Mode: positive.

{"spectrumId": "S1", "pepmass": 365.2760, "chargeState": "1+", "ce": 32, "msms": [[365.2758, 320, "C16H37N4O5+ precursor"], [347.2650, 121, "C16H35N4O4+"], [329.2551, 298, "C16H33N4O3+"], [311.2442, 62, "C16H31N4O2+"], [293.2337, 88, "C16H29N4O+"], [291.1914, 108, "C13H27N2O5+"], [273.1809, 35], [257.2336, 32], [255.1708, 42, "C13H23N2O3+"], [239.2233, 189, "C13H27N4+"], [227.2231, 323, "C12H27N4+"], [203.2236, 36], [201.1234, 78], [153.1387, 101, "C9H17N2+"], [129.1388, 1000, "C7H17N2+"], [127.1232, 211, "C7H15N2+"], [112.1122, 812, "C7H14N+"], [110.0968, 27], [98.0965, 66, "C6H12N+"], [84.0809, 636, "C5H10N+"], [72.0809, 47, "C4H10N+"], [58.0655, 34]]}
Interpretation: C16H37N4O5+; most likely C16H36N4O5 as [M+H]+. No structure assigned. Likely class: Organooxygen compounds. Retention time: 0.4 min.

{"spectrumId": "S2", "pepmass": 387.2578, "chargeState": "1+", "ce": 32, "msms": [[387.2569, 73, "C16H36N4NaO5+ precursor"], [267.2154, 1000, "C12H28N4NaO+"], [249.2049, 460, "C12H26N4Na+"], [225.2051, 59, "C10H26N4Na+"], [143.0315, 36]]}
Interpretation: C16H36N4NaO5+; most likely C16H36N4O5 as [M+Na]+. No structure assigned. Likely class: Organooxygen compounds. Another ion of the same compound would help confirm this. Retention time: 0.4 min.

{"spectrumId": "S3", "pepmass": 227.2230, "chargeState": "1+", "ce": 32, "msms": [[227.2232, 784, "C12H27N4+ precursor"], [210.9883, 52], [210.1965, 96, "C12H24N3+"], [192.9794, 45], [158.1660, 46, "C8H20N3+"], [155.1542, 36], [153.1387, 707, "C9H17N2+"], [141.1386, 87, "C8H17N2+"], [129.1388, 1000, "C7H17N2+"], [127.1231, 467, "C7H15N2+"], [124.1125, 27], [122.0965, 37], [115.1234, 27], [113.1060, 40], [112.1122, 653, "C7H14N+"], [110.0967, 122, "C7H12N+"], [101.1077, 25], [98.0966, 105, "C6H12N+"], [96.0812, 36], [84.0808, 885, "C5H10N+"], [72.0811, 58, "C4H10N+"], [58.0654, 74, "C3H8N+"]]}
Interpretation: Ion formula C12H27N4+; adduct and structure open. May be an in-source fragment of S1. Retention time: 0.4 min.

{"spectrumId": "S4", "pepmass": 269.2336, "chargeState": "1+", "ce": 32, "msms": [[269.2341, 739, "C14H29N4O+ precursor"], [251.2236, 83], [195.1494, 486, "C11H19N2O+"], [185.1640, 42], [167.1545, 42], [141.1026, 54], [129.1388, 878, "C7H17N2+"], [127.1231, 53], [124.0758, 129, "C7H10NO+"], [112.1122, 1000, "C7H14N+"], [110.0717, 82], [98.0965, 232], [96.0440, 29, "C5H6NO+"], [85.0762, 37], [84.0809, 513, "C5H10N+"], [72.0809, 48, "C4H10N+"], [58.0653, 47, "C3H8N+"]]}
Interpretation: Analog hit: FA 8:2;O amide of spermine | [M+H-H2O]+ | delta -54.0470 | -C4H6. Ion formula C14H29N4O+. Treat the relationship as a lead only. Retention time: 0.4 min.

{"spectrumId": "S5", "pepmass": 364.2921, "chargeState": "1+", "ce": 32, "msms": [[364.2901, 33, "C16H38N5O4+ precursor"], [347.2631, 75], [329.2552, 203, "C16H33N4O3+"], [311.2436, 50, "C16H31N4O2+"], [293.2352, 68], [291.1914, 70], [255.1703, 37], [244.2501, 53, "C12H30N5+"], [239.2234, 166, "C13H27N4+"], [227.2231, 468, "C12H27N4+"], [210.1965, 33], [203.2235, 118, "C10H27N4+"], [201.1236, 70], [153.1389, 159, "C9H17N2+"], [129.1388, 1000, "C7H17N2+"], [127.1231, 273, "C7H15N2+"], [112.1122, 767, "C7H14N+"], [110.0972, 39], [98.0964, 75, "C6H12N+"], [84.0809, 702, "C5H10N+"], [72.0809, 47, "C4H10N+"], [58.0654, 36]]}
Interpretation: Ion formula C16H38N5O4+; adduct and structure open. Another ion of the same compound would help confirm this. Retention time: 0.5 min.

{"spectrumId": "S6", "pepmass": 317.2549, "chargeState": "1+", "ce": 32, "msms": [[317.2582, 329, "C15H33N4O3+ precursor"], [299.2444, 323, "C15H31N4O2+"], [281.2338, 57, "C15H29N4O+"], [263.2221, 36], [257.2327, 29], [243.1776, 59], [239.2237, 179, "C13H27N4+"], [227.2233, 224, "C12H27N4+"], [225.1615, 41], [203.2258, 26], [189.1237, 40, "C8H17N2O3+"], [171.1142, 79], [158.1637, 23], [153.1391, 77, "C9H17N2+"], [129.1389, 1000, "C7H17N2+"], [127.1230, 172, "C7H15N2+"], [112.1123, 657, "C7H14N+"], [110.0966, 39], [98.0966, 103, "C6H12N+"], [84.0809, 595, "C5H10N+"], [72.0811, 48, "C4H10N+"], [58.0655, 43, "C3H8N+"]]}
Interpretation: Ion formula probably C15H33N4O3+. Retention time: 0.5 min.

{"spectrumId": "S7", "pepmass": 322.1972, "chargeState": "1+", "ce": 32, "msms": [[322.1956, 167, "C13H28N3O6+ precursor"], [205.1184, 75, "C8H17N2O4+"], [163.1079, 334, "C6H15N2O3+"], [160.0970, 1000, "C7H14NO3+"], [142.0865, 234, "C7H12NO2+"], [118.0863, 187, "C5H12NO2+"], [114.0916, 90, "C6H12NO+"], [112.0758, 311, "C6H10NO+"], [100.0760, 74, "C5H10NO+"], [99.0679, 20], [86.0601, 41, "C4H8NO+"], [84.0808, 53, "C5H10N+"], [72.0811, 26]]}
Interpretation: C13H28N3O6+; most likely C13H27N3O6 as [M+H]+. No structure assigned. Likely class: Organooxygen compounds. Retention time: 0.5 min.
Possible structures for C13H27N3O6 [M+H]+ (probability): Garamine, CNC1C(O)C(OC2C(N)CC(N)C(O)C2O)OCC1(C)O: 0.48; something else: 0.52

{"spectrumId": "S8", "pepmass": 203.2232, "chargeState": "1+", "ce": 32, "msms": [[203.2231, 192, "C10H27N4+ precursor"], [129.1387, 1000, "C7H17N2+"], [112.1121, 801], [84.0808, 82, "C5H10N+"], [72.0809, 28], [58.0654, 42, "C3H8N+"]]}
Interpretation: Ion formula C10H27N4+; adduct and structure open. Likely class: Organonitrogen compounds. Retention time: 0.5 min.

{"spectrumId": "S9", "pepmass": 129.1387, "chargeState": "1+", "ce": 32, "msms": [[129.1389, 566, "C7H17N2+ precursor"], [112.1122, 1000, "C7H14N+"], [84.0808, 201, "C5H10N+"], [72.0810, 141, "C4H10N+"], [58.0654, 65, "C3H8N+"]]}
Interpretation: Ion formula C7H17N2+; adduct and structure open. Likely class: Organonitrogen compounds. Possibly formed in the source. Retention time: 0.5 min.

{"spectrumId": "S10", "pepmass": 112.1121, "chargeState": "1+", "ce": 32, "msms": [[112.1122, 1000, "C7H14N+ precursor"], [84.0808, 195, "C5H10N+"], [70.0653, 19, "C4H8N+"], [55.0544, 24, "C4H7+"]]}
Interpretation: Ion formula C7H14N+; adduct and structure open. Possibly formed in the source. Retention time: 0.5 min.

{"spectrumId": "S11", "pepmass": 347.2654, "chargeState": "1+", "ce": 32, "msms": [[347.2649, 234, "C16H35N4O4+ precursor"], [329.2542, 386, "C16H33N4O3+"], [311.2450, 87, "C16H31N4O2+"], [293.2341, 126, "C16H29N4O+"], [273.1814, 89, "C13H25N2O4+"], [257.2332, 42, "C13H29N4O+"], [255.1702, 55, "C13H23N2O3+"], [239.2232, 267, "C13H27N4+"], [232.9284, 180], [227.2232, 225, "C12H27N4+"], [214.9176, 438], [201.1232, 114, "C9H17N2O3+"], [186.9228, 90], [158.9279, 55], [153.1383, 78, "C9H17N2+"], [129.1388, 1000, "C7H17N2+"], [127.1230, 222, "C7H15N2+"], [112.1122, 657, "C7H14N+"], [98.0966, 65, "C6H12N+"], [84.9598, 51], [84.0808, 613, "C5H10N+"], [72.0809, 50, "C4H10N+"]]}
Interpretation: Ion formula C16H35N4O4+; adduct and structure open. Retention time: 0.5 min.

{"spectrumId": "S12", "pepmass": 308.2179, "chargeState": "1+", "ce": 32, "msms": [[308.2183, 1000, "C13H30N3O5+ precursor"], [290.2074, 572, "C13H28N3O4+"], [272.1969, 722, "C13H26N3O3+"], [254.1857, 131, "C13H24N3O2+"], [239.1597, 138, "C9H23N2O5+"], [234.1341, 164, "C10H20NO5+"], [221.1499, 76, "C9H21N2O4+"], [216.1235, 270, "C10H18NO4+"], [203.1397, 66, "C9H19N2O3+"], [201.1235, 84], [198.1128, 83, "C10H16NO3+"], [188.1764, 93, "C9H22N3O+"], [185.1278, 88], [182.1652, 77, "C10H20N3+"], [170.1652, 231, "C9H20N3+"], [146.1661, 73, "C7H20N3+"], [129.1389, 410, "C7H17N2+"], [127.1231, 91, "C7H15N2+"], [112.1123, 552, "C7H14N+"], [98.0966, 115, "C6H12N+"], [84.0808, 365, "C5H10N+"], [72.0809, 482, "C4H10N+"]]}
Interpretation: C13H30N3O5+; most likely C13H29N3O5 as [M+H]+. No structure assigned. Likely class: Organooxygen compounds. Retention time: 0.5 min.

{"spectrumId": "S13", "pepmass": 290.2076, "chargeState": "1+", "ce": 32, "msms": [[290.2079, 1000, "C13H28N3O4+ precursor"], [272.1966, 733, "C13H26N3O3+"], [261.9675, 137], [258.8899, 138], [254.1864, 129, "C13H24N3O2+"], [243.9548, 158], [221.1501, 177, "C9H21N2O4+"], [216.1231, 200, "C10H18NO4+"], [214.9018, 117], [202.0568, 129], [201.1229, 110, "C9H17N2O3+"], [184.0456, 749], [170.1651, 130, "C9H20N3+"], [166.0348, 117], [129.1389, 248, "C7H17N2+"], [127.1228, 194, "C7H15N2+"], [112.1122, 362, "C7H14N+"], [101.1075, 110, "C5H13N2+"], [98.0963, 190, "C6H12N+"], [84.9597, 260], [84.0808, 804, "C5H10N+"], [72.0809, 514, "C4H10N+"]]}
Interpretation: Ion formula C13H28N3O4+; adduct and structure open. Another ion of the same compound would help confirm this. Retention time: 0.5 min.

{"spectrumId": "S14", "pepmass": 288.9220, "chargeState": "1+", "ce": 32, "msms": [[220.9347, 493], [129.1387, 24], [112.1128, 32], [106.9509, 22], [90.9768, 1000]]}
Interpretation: Unknown. Retention time: 0.6 min.

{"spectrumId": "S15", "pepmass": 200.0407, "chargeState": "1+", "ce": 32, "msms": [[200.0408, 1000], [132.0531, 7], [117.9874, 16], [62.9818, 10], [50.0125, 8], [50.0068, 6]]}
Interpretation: No annotation. Retention time: 0.6 min.

{"spectrumId": "S16", "pepmass": 245.2337, "chargeState": "1+", "ce": 32, "msms": [[245.2338, 651, "C12H29N4O+ precursor"], [227.2233, 32, "C12H27N4+"], [186.9122, 335], [177.0245, 23], [171.1493, 835, "C9H19N2O+ from *CCCCNCCCNC(C)=O"], [129.1388, 1000, "C7H17N2+ from *CCCCNCCCN"], [120.0032, 33], [112.1122, 685, "C7H14N+"], [108.9488, 25], [100.0758, 719, "C5H10NO+ from *CCCNC(C)=O"], [84.0809, 66, "C5H10N+"], [72.0809, 32, "C4H10N+"], [58.0655, 43, "C3H8N+"]]}
Interpretation: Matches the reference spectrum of N1-acetylspermine. Formula C12H28N4O, ion [M+H]+, structure NCCCNCCCCNCCCNC(C)=O. (Organic acids and derivatives / Carboxylic acids and derivatives). Retention time: 0.6 min.

{"spectrumId": "S17", "pepmass": 156.0770, "chargeState": "1+", "ce": 32, "msms": [[156.0770, 252, "C6H10N3O2+ precursor"], [110.0715, 1000, "C5H8N3+"], [95.0605, 58, "C5H7N2+"], [83.0605, 27]]}
Interpretation: Ion formula C6H10N3O2+; adduct and structure open. Likely class: Carboxylic acids and derivatives. Possibly formed in the source. Retention time: 0.6 min.

{"spectrumId": "S18", "pepmass": 261.0880, "chargeState": "1+", "ce": 32, "msms": [[261.0881, 1000, "C8H18N2NaO4S+ precursor"], [174.0196, 10, "C4H9NNaO3S+"], [157.1338, 46, "C8H17N2O+ from *CCN1CCN(CCO)CC1"], [131.1180, 6, "C6H15N2O+ from *N1CCN(CCO)CC1"]]}
Interpretation: 4-(2-Hydroxyethyl)-1-piperazineethanesulfonic acid, O=S(=O)(O)CCN1CCN(CCO)CC1; C8H18N2O4S, [M+Na]+. No standard was run. Likely class: Diazinanes. Retention time: 0.6 min.
Possible structures for C8H18N2O4S [M+Na]+ (probability): 4-(2-Hydroxyethyl)-1-piperazineethanesulfonic acid, O=S(=O)(O)CCN1CCN(CCO)CC1: 0.96; something else: 0.04

{"spectrumId": "S19", "pepmass": 277.0619, "chargeState": "1+", "ce": 32, "msms": [[277.0619, 1000, "C8H18KN2O4S+ precursor"], [85.0844, 5], [84.0809, 12, "C5H10N+"]]}
Interpretation: 4-(2-Hydroxyethyl)-1-piperazineethanesulfonic acid, O=S(=O)(O)CCN1CCN(CCO)CC1; C8H18N2O4S, [M+K]+. No standard was run. Likely class: Diazinanes. Another ion of the same compound would help confirm this. Retention time: 0.6 min.

{"spectrumId": "S20", "pepmass": 235.0569, "chargeState": "1+", "ce": 32, "msms": [[218.0858, 773], [148.0792, 719], [147.0769, 464], [131.0530, 557], [130.0512, 651], [126.0790, 659], [106.0497, 421], [84.0443, 604, "C4H6NO+"], [60.0448, 1000, "C2H6NO+"]]}
Interpretation: Ion formula C6H13KN4NaO2+; adduct and structure open. Another ion of the same compound would help confirm this. Retention time: 0.6 min.

{"spectrumId": "S21", "pepmass": 284.1354, "chargeState": "1+", "ce": 32, "msms": [[284.1368, 259, "C11H18N5O4+ precursor"], [267.1083, 26], [266.1257, 56, "C11H16N5O3+"], [249.0987, 114, "C11H13N4O3+"], [248.1154, 25], [239.1090, 37], [221.1015, 31], [156.0768, 102, "C6H10N3O2+"], [155.0926, 61, "C6H11N4O+"], [147.0766, 162, "C5H11N2O3+"], [138.0668, 47, "C6H8N3O+"], [130.0504, 63, "C5H8NO3+"], [110.0714, 1000, "C5H8N3+"]]}
Interpretation: C11H18N5O4+; most likely C11H17N5O4 as [M+H]+. No structure assigned. Likely class: Carboxylic acids and derivatives. Retention time: 0.6 min.
Possible structures for C11H17N5O4 [M+H]+ (probability): Histidylglutamine, NC(=O)CCC(NC(=O)C(N)Cc1c[nH]cn1)C(=O)O: 0.45; something else: 0.55

{"spectrumId": "S22", "pepmass": 477.2049, "chargeState": "1+", "ce": 32, "msms": [[239.1059, 1000], [131.1181, 48, "C6H15N2O+"]]}
Interpretation: Ion formula C16H37N4O8S2+; adduct and structure open. Likely class: Diazinanes. Retention time: 0.6 min.

{"spectrumId": "S23", "pepmass": 162.1125, "chargeState": "1+", "ce": 32, "msms": [[162.1126, 1000, "C7H16NO3+ precursor"], [103.0391, 196, "C4H7O3+"], [102.0914, 47, "C5H12NO+"], [85.0285, 38, "C4H5O2+"], [60.0811, 107, "C3H10N+"]]}
Interpretation: Ion formula C7H16NO3+; adduct and structure open. Retention time: 0.6 min.

{"spectrumId": "S24", "pepmass": 261.1191, "chargeState": "1+", "ce": 32, "msms": [[244.0928, 798, "C9H14N3O5+"], [227.0659, 619], [226.0819, 452, "C9H12N3O4+"], [209.0549, 234], [202.0822, 619, "C7H12N3O4+"], [199.0728, 211], [185.0559, 869, "C7H9N2O4+"], [182.0448, 144, "C8H8NO4+"], [174.0200, 256], [164.0343, 199, "C8H6NO3+"], [157.1334, 1000, "C8H17N2O+"], [147.0763, 539, "C5H11N2O3+"], [136.0396, 341, "C7H6NO2+"], [133.0612, 496, "C4H9N2O3+"], [132.0770, 138, "C4H10N3O2+"], [131.1171, 136, "C6H15N2O+"], [130.0501, 601, "C5H8NO3+"], [116.0346, 432, "C4H6NO3+"], [88.0391, 138, "C3H6NO2+"], [87.0551, 290, "C3H7N2O+"], [84.0445, 310, "C4H6NO+"]]}
Interpretation: C9H17N4O5+; most likely C9H16N4O5 as [M+H]+. No structure assigned. Likely class: Carboxylic acids and derivatives. Retention time: 0.6 min.
Possible structures for C9H16N4O5 [M+H]+ (probability): Asn-Gln, NC(=O)CCC(NC(=O)C(N)CC(N)=O)C(=O)O: 0.11; Glutaminyl-asparagine, NC(=O)CCC(N)C(=O)NC(CC(N)=O)C(=O)O: 0.06; something else: 0.83

{"spectrumId": "S25", "pepmass": 405.1979, "chargeState": "1+", "ce": 32, "msms": [[405.1970, 538, "C16H29N4O8+ precursor"], [388.1707, 27], [387.1873, 1000, "C16H27N4O7+"], [276.1556, 105, "C11H22N3O5+"], [259.0917, 27], [258.1446, 123, "C11H20N3O4+"], [241.0781, 60, "C5H13N4O7+"], [240.1345, 54, "C11H18N3O3+"], [231.0984, 91, "C9H15N2O5+"], [213.0866, 48, "C9H13N2O4+"], [195.0768, 92, "C9H11N2O3+"], [175.1186, 23], [168.0658, 32], [167.0821, 76, "C8H11N2O2+"], [147.1129, 488, "C6H15N2O2+"], [130.0863, 393, "C6H12NO2+"], [129.1022, 386, "C6H13N2O+"], [129.0690, 46], [102.0551, 142, "C4H8NO2+"], [101.1076, 29], [84.0809, 387, "C5H10N+"], [84.0445, 204, "C4H6NO+"]]}
Interpretation: Ion formula C16H29N4O8+; adduct and structure open. Likely class: Polypeptides. Retention time: 0.6 min.

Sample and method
Species: Homo sapiens
Instrument: Thermo Q Exactive HF-X Orbitrap
Preparation in this study: Seminal plasma (50 µL) extracted with methanol containing tryptophan-d5, dried, reconstituted in water-methanol; reversed-phase UPLC HSS T3 C18, Q Exactive HF-X Orbitrap.
Birth outcome: Not-live birth
Material: seminal plasma
Clinical group: low semen quality
Run details: seminal quality: LSQ
Study: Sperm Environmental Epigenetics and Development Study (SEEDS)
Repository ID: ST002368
